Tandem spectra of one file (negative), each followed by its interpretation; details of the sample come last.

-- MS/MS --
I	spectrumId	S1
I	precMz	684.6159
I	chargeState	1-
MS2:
638.609 999 C40H80NO4- (loss of CH2O2) | 394.371 88 | 382.369 165 C24H48NO2- | 339.326 137 C22H43O2- | 267.232 57 C17H31O2-
Call: The ion is C41H82NO6-. Observed at 769 s. CE 25.

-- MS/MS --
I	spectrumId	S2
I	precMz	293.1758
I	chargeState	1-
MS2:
293.177 415 precursor | 249.186 50 C16H25O2- (loss of CO2) | 236.105 999 C13H16O4-• | 221.154 664 C14H21O2- (loss of C3H4O2) | 220.147 172 C14H20O2-•
193.159 94 C13H21O- (loss of C4H4O3)
Call: The ion is C17H25O4-. Observed at 760 s. CE 25.

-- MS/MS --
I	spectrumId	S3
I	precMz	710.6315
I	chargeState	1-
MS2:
664.625 999 C42H82NO4- (loss of CH2O2) | 420.386 60 | 408.385 154 C26H50NO2- | 365.342 146 C24H45O2-
Call: The ion is C43H84NO6-. Likely class: Sphingolipids. Observed at 767 s. CE 25.

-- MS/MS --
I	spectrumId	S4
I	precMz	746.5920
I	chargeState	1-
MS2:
112.985 999 C2H2NaO4- | 80.916 58
Call: The ion is C43H81NNaO7-. Another ion of the same compound would help confirm this. Observed at 761 s. CE 25.

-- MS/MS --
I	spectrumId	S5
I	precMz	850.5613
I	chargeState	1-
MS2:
790.536 974 | 593.563 53 | 480.310 197 | 462.300 55 | 327.233 999 C22H31O2-
303.234 76 | 301.229 156 | 283.243 277 C21H31- | 255.233 587 C16H31O2- | 168.042 94 C4H11NO4P-
Call: PC 16:0_22:6, C46H80NO8P, [M+HCOO]-; phosphatidylcholine by its class-specific fragments. Observed at 757 s. CE 25.

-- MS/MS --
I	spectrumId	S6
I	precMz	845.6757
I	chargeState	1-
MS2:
785.654 999 C45H90N2O6P- (loss of C2H4O2) | 168.042 85 C4H11NO4P-
Call: Ion C47H94N2O8P-, likely [M+HCOO]- of C46H93N2O6P; structure open. Observed at 755 s. CE 25.

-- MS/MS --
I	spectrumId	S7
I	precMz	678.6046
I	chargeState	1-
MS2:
632.599 999 C41H78NO3- (loss of CH2O2) | 602.591 57 | 390.374 98 C26H48NO- | 376.358 44 C25H46NO-
Call: The ion is C42H80NO5-. Observed at 760 s. CE 25.

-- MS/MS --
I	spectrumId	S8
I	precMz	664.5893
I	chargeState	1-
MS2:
618.583 999 C40H76NO3- (loss of CH2O2) | 588.571 58 C39H74NO2- (loss of C2H4O3) | 364.358 144 C24H46NO- | 235.207 50 C16H27O-
Call: The ion is C41H78NO5-. Likely class: Fatty Acyls. Observed at 755 s. CE 25.

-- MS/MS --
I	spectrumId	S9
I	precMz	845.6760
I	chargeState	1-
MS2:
785.654 999 C45H90N2O6P- (loss of C2H4O2) | 168.042 91 C4H11NO4P-
Call: Ion C47H94N2O8P-, likely [M+HCOO]- of C46H93N2O6P; structure open. Likely class: Sphingolipids. Observed at 762 s. CE 25.

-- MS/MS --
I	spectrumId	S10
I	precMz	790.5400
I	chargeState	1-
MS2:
790.539 527 precursor | 480.312 183 C30H42NO4- | 327.233 999 C22H31O2- | 301.237 116 | 283.270 593
283.239 168 | 255.234 107 C16H31O2- | 229.195 62 C17H25- | 208.261 45 | 131.882 47
Call: Ion C45H77NO8P-, likely [M-H]- of C45H78NO8P; structure open. Likely class: Glycerophospholipids. Observed at 755 s. CE 25.

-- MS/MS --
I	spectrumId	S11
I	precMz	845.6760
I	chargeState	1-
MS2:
785.654 999 C45H90N2O6P- (loss of C2H4O2) | 168.042 81 C4H11NO4P-
Call: Ion C47H94N2O8P-, likely [M+HCOO]- of C46H93N2O6P; structure open. Likely class: Sphingolipids. Observed at 769 s. CE 25.

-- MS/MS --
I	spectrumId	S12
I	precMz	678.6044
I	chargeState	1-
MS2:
632.599 999 C41H78NO3- (loss of CH2O2) | 602.586 48 C40H76NO2- (loss of C2H4O3) | 390.373 95 | 301.225 48
Call: The ion is C42H80NO5-. Likely class: Sphingolipids. Observed at 767 s. CE 25.

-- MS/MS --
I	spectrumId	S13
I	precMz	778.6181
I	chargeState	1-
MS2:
718.533 229 | 657.631 49 | 301.231 172 | 255.233 412 C16H31O2- | 126.087 46
115.919 83 | 112.985 999 C2F3O2-
Call: The ion is C44H83F3NO6-. Likely class: Sphingolipids. Another ion of the same compound would help confirm this. Observed at 768 s. CE 25.

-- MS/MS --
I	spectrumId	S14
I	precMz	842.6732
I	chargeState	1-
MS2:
796.668 999 C47H90NO8- (loss of CH2O2) | 634.615 876 C41H80NO3- | 378.374 42 C25H48NO- | 301.223 40 | 179.055 64 C6H11O6-
119.034 151 C4H7O4- | 113.023 125 C5H5O3- | 101.023 253 | 89.023 190
Call: The ion is C48H92NO10-. Observed at 769 s. CE 25.

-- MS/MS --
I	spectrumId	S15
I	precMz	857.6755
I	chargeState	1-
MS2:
811.687 45 | 797.654 999 C46H90N2O6P- (loss of C2H4O2) | 168.042 79 C4H11NO4P-
Call: Lipid: SM 42:2;O2 (C47H93N2O6P, [M+HCOO]-). Observed at 761 s. CE 25.

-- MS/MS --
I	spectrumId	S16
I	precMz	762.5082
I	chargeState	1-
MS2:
762.508 498 precursor | 573.349 49 | 452.279 202 | 344.264 43 | 327.277 66
327.233 999 C22H31O2- | 301.204 97 | 283.243 434 C21H31- | 255.232 755 C16H31O2- | 102.086 44
Call: phosphatidylethanolamine; PE 16:0_22:6; C43H74NO8P; [M-H]-. Chain lengths come from the fragments; sn-positions and double-bond positions are open. Observed at 755 s. CE 25.

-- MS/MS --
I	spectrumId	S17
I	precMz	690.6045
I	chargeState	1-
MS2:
644.600 999 C42H78NO3- (loss of CH2O2) | 598.724 59 | 390.374 109 C26H48NO- | 388.356 146 | 344.777 61
301.224 266 | 294.067 57 | 257.063 64 | 255.045 51 | 237.222 66 C16H29O-
Call: The ion is C43H80NO5-. Likely class: Sphingolipids. Observed at 777 s. CE 25.

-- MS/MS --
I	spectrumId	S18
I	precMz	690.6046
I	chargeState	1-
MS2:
644.600 999 C42H78NO3- (loss of CH2O2) | 614.591 53 | 390.374 71 C26H48NO- | 388.357 93 C26H46NO-
Call: The ion is C43H80NO5-. Observed at 757 s. CE 25.

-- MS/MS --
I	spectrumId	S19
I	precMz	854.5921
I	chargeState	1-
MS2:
808.665 148 | 794.572 743 C45H81NO8P- (loss of C2H4O2) | 770.182 53 | 729.166 54 | 646.615 126 C42H80NO3-
508.341 97 C25H51NO7P- | 303.233 999 C20H31O2- | 283.264 342 C18H35O2- | 231.290 72 | 86.013 46
Call: phosphatidylcholine; PC 18:0_20:4; C46H84NO8P; [M+HCOO]-. Observed at 764 s. CE 25.

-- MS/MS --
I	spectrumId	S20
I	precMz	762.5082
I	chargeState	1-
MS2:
762.508 453 precursor | 452.278 190 C21H43NO7P- | 327.233 999 C22H31O2- | 301.220 144 | 283.242 353 C21H31-
255.233 814 C16H31O2- | 229.195 53 C17H25- | 129.019 83 C5H5O4- | 126.904 113 | 112.984 182
Call: Lipid: PE 16:0_22:6 (C43H74NO8P, [M-H]-). Observed at 762 s. CE 25.

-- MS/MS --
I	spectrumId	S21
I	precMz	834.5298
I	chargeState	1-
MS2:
834.524 182 precursor | 774.658 750 | 766.539 242 | 747.500 539 | 437.265 242
419.257 570 C21H40O6P- | 303.232 434 C20H31O2- | 283.265 999 C18H35O2- | 152.995 337 C3H6O5P- | 78.958 154
Call: The ion is C46H77NO10P-. Observed at 757 s. CE 25.

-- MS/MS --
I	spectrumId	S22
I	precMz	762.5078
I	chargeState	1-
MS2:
762.508 495 precursor | 452.278 140 C21H43NO7P- | 434.269 53 | 327.233 999 C22H31O2- | 301.247 77
301.207 134 | 283.243 379 C21H31- | 255.233 693 C16H31O2- | 229.195 54 | 112.985 92
Call: [M-H]- of PE 16:0_22:6, C43H74NO8P (rule-based lipid annotation). Chain lengths come from the fragments; sn-positions and double-bond positions are open. Observed at 770 s. CE 25.

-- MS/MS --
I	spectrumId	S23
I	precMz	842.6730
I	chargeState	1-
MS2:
796.667 999 C47H90NO8- (loss of CH2O2) | 728.524 47 | 634.615 668 C41H80NO3- | 301.212 133 | 208.065 110
179.055 59 C6H11O6- | 119.034 88 C4H7O4- | 113.023 91 C5H5O3- | 101.023 133 | 89.023 122
Call: The ion is C48H92NO10-. Observed at 762 s. CE 25.

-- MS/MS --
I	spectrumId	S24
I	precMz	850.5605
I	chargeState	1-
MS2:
800.673 345 | 790.539 909 C45H77NO8P- (loss of C2H4O2) | 480.311 196 C30H42NO4- | 434.307 53 C29H40NO2- | 327.233 999 C22H31O2-
303.233 53 C20H31O2- | 301.236 147 | 283.242 265 | 279.234 59 | 255.233 569 C16H31O2-
Call: Lipid: PC 16:0_22:6 (C46H80NO8P, [M+HCOO]-). Observed at 770 s. CE 25.

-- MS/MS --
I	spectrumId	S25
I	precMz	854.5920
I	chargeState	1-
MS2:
808.659 74 | 794.571 685 C45H81NO8P- (loss of C2H4O2) | 646.615 90 C42H80NO3- | 598.028 51 | 508.340 121 C25H51NO7P-
452.978 55 | 303.232 999 C20H31O2- | 283.264 428 C18H35O2- | 211.041 57 C13H7O3- | 180.111 52
Call: Fragments are those of a phosphatidylcholine. Mass fits PC 18:0_20:4, C46H84NO8P, as [M+HCOO]-. Observed at 773 s. CE 25.

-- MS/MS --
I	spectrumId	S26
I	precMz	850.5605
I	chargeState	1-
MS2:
790.540 844 C45H77NO8P- (loss of C2H4O2) | 502.217 61 | 480.309 166 C23H47NO7P- | 327.233 999 C22H31O2- | 305.249 70 C20H33O2-
301.209 134 | 283.243 344 C21H31- | 255.233 614 C16H31O2- | 224.070 61 | 126.009 57
Call: Lipid: PC 16:0_22:6 (C46H80NO8P, [M+HCOO]-). Observed at 764 s. CE 25.

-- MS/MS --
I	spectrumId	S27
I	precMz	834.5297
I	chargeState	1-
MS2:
834.523 172 precursor | 774.664 321 | 766.536 206 | 747.497 509 C43H72O8P- (loss of C3H5NO2) | 437.267 205 C21H42O7P-
419.256 545 C21H40O6P- | 327.232 209 C22H31O2- | 303.233 516 C20H31O2- | 283.265 999 C18H35O2- | 152.995 324 C3H6O5P-
Call: Level 3: PS 18:0_22:6 | C46H78NO10P | [M-H]-. Observed at 764 s. CE 25.

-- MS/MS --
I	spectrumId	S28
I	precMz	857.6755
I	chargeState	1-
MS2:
797.655 999 C46H90N2O6P- (loss of C2H4O2) | 168.043 103 C4H11NO4P-
Call: [M+HCOO]- of SM 42:2;O2, C47H93N2O6P (rule-based lipid annotation). Observed at 768 s. CE 25.

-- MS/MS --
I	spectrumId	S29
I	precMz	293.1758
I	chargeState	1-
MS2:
293.177 439 precursor | 249.186 59 C16H25O2- (loss of CO2) | 236.105 999 C13H16O4-• | 221.154 698 C14H21O2- (loss of C3H4O2) | 220.146 167 C14H20O2-•
193.159 114 C13H21O- (loss of C4H4O3)
Call: The ion is C17H25O4-. Observed at 775 s. CE 25.

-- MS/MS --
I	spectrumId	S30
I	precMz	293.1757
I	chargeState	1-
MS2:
293.176 442 precursor | 249.186 53 C16H25O2- (loss of CO2) | 236.105 999 C13H16O4-• | 221.154 748 C14H21O2- (loss of C3H4O2) | 220.147 190 C14H20O2-•
193.159 146 C13H21O- (loss of C4H4O3)
Call: The ion is C17H25O4-. Observed at 767 s. CE 25.

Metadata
Source: Mus musculus
Mass spectrometer: Thermo Q Exactive Plus Orbitrap
Preparation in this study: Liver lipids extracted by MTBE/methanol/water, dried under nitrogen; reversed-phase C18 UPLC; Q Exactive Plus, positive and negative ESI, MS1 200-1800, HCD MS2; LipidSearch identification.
Method: negative mode, reversed phase C18
Material: liver
Genotype: wild type
Treatment: 24 h fasting, no NAC
Sample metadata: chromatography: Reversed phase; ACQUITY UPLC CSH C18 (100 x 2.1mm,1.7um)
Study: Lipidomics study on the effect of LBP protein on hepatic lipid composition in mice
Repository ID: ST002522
